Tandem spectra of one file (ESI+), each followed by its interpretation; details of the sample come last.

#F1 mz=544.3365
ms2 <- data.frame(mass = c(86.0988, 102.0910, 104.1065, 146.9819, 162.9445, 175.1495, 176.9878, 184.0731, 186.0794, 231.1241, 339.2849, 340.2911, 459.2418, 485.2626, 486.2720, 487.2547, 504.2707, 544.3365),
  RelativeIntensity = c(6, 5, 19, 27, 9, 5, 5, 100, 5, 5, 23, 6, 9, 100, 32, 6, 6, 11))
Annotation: Composition C26H52NNaO7P+; not identified further. Retention 421 s.
Peak formulas, by exact mass: m/z 544.3365 C26H52NNaO7P+ (precursor); m/z 485.2626 C23H43NaO7P+; m/z 339.2849 C19H40NaO3+; m/z 146.9819 C2H5NaO4P+; m/z 104.1065 C5H14NO+; m/z 102.0910 C5H12NO+

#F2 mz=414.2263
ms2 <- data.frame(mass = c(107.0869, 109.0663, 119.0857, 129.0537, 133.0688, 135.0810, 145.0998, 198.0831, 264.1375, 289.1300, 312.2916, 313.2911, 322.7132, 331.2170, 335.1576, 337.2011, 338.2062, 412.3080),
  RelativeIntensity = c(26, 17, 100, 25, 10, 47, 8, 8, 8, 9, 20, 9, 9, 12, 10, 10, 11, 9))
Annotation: Composition C24H32NO5+; not identified further. Retention 433 s.
Peak formulas, by exact mass: m/z 337.2011 C19H29O5+; m/z 264.1375 C18H18NO+; m/z 145.0998 C11H13+; m/z 135.0810 C9H11O+; m/z 129.0537 C6H9O3+; m/z 119.0857 C9H11+

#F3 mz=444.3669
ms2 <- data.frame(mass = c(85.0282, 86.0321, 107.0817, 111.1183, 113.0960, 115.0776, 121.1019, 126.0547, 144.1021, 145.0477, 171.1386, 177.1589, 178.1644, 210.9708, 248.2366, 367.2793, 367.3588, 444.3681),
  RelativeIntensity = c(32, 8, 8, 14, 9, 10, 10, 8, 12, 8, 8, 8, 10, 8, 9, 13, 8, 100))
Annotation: Fragments are those of a acylcarnitine. Mass fits CAR 18:0;O, C25H49NO5, as [M+H]+. Only the carbons, unsaturation and extra oxygens of the chain are known. Retention 441 s.
Peak formulas, by exact mass: m/z 444.3681 C25H50NO5+ (precursor); m/z 144.1021 C7H14NO2+; m/z 126.0547 C6H8NO2+; m/z 113.0960 C7H13O+; m/z 85.0282 C4H5O2+

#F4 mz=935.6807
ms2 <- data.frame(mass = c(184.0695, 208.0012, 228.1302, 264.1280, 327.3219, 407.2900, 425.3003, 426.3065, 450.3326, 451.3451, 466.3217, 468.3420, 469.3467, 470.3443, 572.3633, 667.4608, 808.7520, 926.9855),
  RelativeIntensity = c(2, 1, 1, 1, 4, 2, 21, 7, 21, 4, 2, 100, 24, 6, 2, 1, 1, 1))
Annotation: Composition C46H101N2O12P2+; not identified further. Retention 453 s.
Peak formulas, by exact mass: m/z 468.3420 C23H51NO6P+; m/z 450.3326 C23H49NO5P+

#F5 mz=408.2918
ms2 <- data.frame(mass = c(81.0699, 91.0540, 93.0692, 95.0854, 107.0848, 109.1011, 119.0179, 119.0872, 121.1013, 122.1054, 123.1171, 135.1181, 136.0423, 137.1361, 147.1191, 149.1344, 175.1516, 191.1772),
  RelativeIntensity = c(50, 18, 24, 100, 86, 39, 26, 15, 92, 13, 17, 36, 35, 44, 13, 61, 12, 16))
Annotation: Likely formula C24H41NO2S ([M+H]+, ion C24H42NO2S+). Class: Prenol lipids. Retention 454 s.
Peak formulas, by exact mass: m/z 175.1516 C10H23S+; m/z 147.1191 C8H19S+; m/z 136.0423 C4H10NO2S+; m/z 123.1171 C9H15+; m/z 121.1013 C9H13+; m/z 109.1011 C8H13+; m/z 107.0848 C8H11+; m/z 95.0854 C7H11+; m/z 93.0692 C7H9+; m/z 91.0540 C7H7+; m/z 81.0699 C6H9+
Structure candidates for C24H41NO2S [M+H]+, most likely first: COC(=O)C(CS)NCC=C(C)CCC=C(C)CCC=C(C)CCC=C(C)C: 0.19; not listed: 0.81

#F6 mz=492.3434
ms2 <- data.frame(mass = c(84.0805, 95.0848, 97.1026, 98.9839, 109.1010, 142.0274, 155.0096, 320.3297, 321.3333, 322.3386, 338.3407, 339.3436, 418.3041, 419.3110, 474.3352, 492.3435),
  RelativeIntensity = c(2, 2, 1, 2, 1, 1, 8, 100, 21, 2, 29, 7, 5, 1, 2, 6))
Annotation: Composition C25H51NO6P+; not identified further. Class: Glycerophospholipids. Retention 464 s.
Peak formulas, by exact mass: m/z 492.3435 C25H51NO6P+ (precursor); m/z 338.3407 C22H44NO+; m/z 320.3297 C22H42N+; m/z 155.0096 C3H8O5P+

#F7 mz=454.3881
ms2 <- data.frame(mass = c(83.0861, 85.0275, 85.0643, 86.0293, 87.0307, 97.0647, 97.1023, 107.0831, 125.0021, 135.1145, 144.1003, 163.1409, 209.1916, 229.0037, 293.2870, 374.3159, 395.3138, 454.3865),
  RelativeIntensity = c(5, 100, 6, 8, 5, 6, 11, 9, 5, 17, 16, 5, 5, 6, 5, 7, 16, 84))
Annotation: acylcarnitine; CAR 20:1; C27H51NO4; [M+H]+. Retention 504 s.
Peak formulas, by exact mass: m/z 454.3865 C27H52NO4+ (precursor); m/z 395.3138 C24H43O4+; m/z 97.0647 C6H9O+; m/z 85.0643 C5H9O+; m/z 85.0275 C4H5O2+; m/z 83.0861 C6H11+

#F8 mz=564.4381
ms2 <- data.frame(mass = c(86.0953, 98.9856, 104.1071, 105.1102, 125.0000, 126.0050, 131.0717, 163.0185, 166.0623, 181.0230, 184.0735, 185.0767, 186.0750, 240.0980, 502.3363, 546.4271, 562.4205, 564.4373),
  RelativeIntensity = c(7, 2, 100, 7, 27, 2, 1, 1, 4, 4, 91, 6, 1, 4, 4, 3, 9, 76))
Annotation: Composition C30H63NO6P+; not identified further. Retention 510 s.
Peak formulas, by exact mass: m/z 564.4373 C30H63NO6P+ (precursor); m/z 240.0980 C8H19NO5P+; m/z 125.0000 C2H6O4P+; m/z 104.1071 C5H14NO+; m/z 86.0953 C5H12N+

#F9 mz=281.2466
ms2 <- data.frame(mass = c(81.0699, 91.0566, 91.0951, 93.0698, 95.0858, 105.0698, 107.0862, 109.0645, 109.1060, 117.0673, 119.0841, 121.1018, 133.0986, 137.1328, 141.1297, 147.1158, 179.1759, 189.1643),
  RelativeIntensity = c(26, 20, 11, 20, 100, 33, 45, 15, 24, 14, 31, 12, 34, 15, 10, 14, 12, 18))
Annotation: Composition C18H33O2+; not identified further. Retention 514 s.
Peak formulas, by exact mass: m/z 147.1158 C11H15+; m/z 137.1328 C10H17+; m/z 121.1018 C9H13+; m/z 109.0645 C7H9O+; m/z 105.0698 C8H9+; m/z 95.0858 C7H11+; m/z 93.0698 C7H9+; m/z 81.0699 C6H9+

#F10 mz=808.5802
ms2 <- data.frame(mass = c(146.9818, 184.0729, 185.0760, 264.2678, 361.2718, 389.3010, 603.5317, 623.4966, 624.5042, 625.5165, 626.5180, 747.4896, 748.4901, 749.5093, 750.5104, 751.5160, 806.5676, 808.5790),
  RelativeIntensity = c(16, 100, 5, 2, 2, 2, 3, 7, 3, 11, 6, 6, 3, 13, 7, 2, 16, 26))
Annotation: Composition C44H84NNaO8P+; not identified further. This ion alone may not settle the call. Retention 562 s.
Peak formulas, by exact mass: m/z 808.5790 C44H84NNaO8P+ (precursor); m/z 749.5093 C41H75NaO8P+; m/z 146.9818 C2H5NaO4P+

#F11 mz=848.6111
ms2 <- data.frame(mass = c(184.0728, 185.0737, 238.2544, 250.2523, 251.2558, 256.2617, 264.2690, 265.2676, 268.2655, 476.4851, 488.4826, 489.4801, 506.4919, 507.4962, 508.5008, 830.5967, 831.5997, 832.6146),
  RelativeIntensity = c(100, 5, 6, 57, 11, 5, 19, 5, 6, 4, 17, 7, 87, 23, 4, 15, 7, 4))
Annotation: The ion is best explained as C49H87NO8P+. Retention 614 s.
Peak formulas, by exact mass: m/z 506.4919 C33H64NO2+; m/z 488.4826 C33H62NO+; m/z 256.2617 C16H34NO+; m/z 250.2523 C17H32N+

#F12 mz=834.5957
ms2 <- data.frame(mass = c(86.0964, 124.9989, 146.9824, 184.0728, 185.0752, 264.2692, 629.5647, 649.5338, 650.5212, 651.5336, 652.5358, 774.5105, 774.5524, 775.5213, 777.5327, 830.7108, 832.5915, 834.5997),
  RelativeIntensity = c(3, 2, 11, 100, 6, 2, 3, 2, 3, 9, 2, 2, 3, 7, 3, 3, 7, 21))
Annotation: Likely formula C48H84NO8P ([M+H]+, ion C48H85NO8P+). Class: Glycerophospholipids. Retention 646 s.
Peak formulas, by exact mass: m/z 834.5997 C48H85NO8P+ (precursor); m/z 775.5213 C45H76O8P+; m/z 651.5336 C43H71O4+

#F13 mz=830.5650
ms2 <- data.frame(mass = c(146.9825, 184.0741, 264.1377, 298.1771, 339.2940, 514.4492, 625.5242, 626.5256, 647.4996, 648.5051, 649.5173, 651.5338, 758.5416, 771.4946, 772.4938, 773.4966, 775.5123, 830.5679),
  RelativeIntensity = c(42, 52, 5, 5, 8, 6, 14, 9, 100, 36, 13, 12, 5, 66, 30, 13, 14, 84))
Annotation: Lipid PC 38:5 (C46H82NO8P, [M+Na]+); chains and positions are not fixed. Retention 755 s.
Peak formulas, by exact mass: m/z 830.5679 C46H82NNaO8P+ (precursor); m/z 775.5123 C42H75NNaO8P+•; m/z 771.4946 C43H73NaO8P+; m/z 758.5416 C43H78NNaO6P+; m/z 651.5338 C43H71O4+; m/z 264.1377 C18H18NO+

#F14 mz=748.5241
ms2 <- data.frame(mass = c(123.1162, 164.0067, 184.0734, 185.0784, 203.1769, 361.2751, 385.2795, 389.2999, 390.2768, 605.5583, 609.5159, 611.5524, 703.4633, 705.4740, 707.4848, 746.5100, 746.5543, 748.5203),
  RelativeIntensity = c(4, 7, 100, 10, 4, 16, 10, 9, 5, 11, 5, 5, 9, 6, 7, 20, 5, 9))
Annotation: Best ion formula, uncertain: C43H75NO7P+. Retention 780 s.
Peak formulas, by exact mass: m/z 748.5203 C43H75NO7P+ (precursor); m/z 361.2751 C26H35N+•; m/z 123.1162 C9H15+

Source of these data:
Source: Homo sapiens
MS platform: maXis
Material: sputum
Extract: ethyl acetate and methanol
Method: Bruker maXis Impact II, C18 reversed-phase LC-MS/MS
Clinical group: cystic fibrosis
Project: Longitudinal CF Sputum Samples
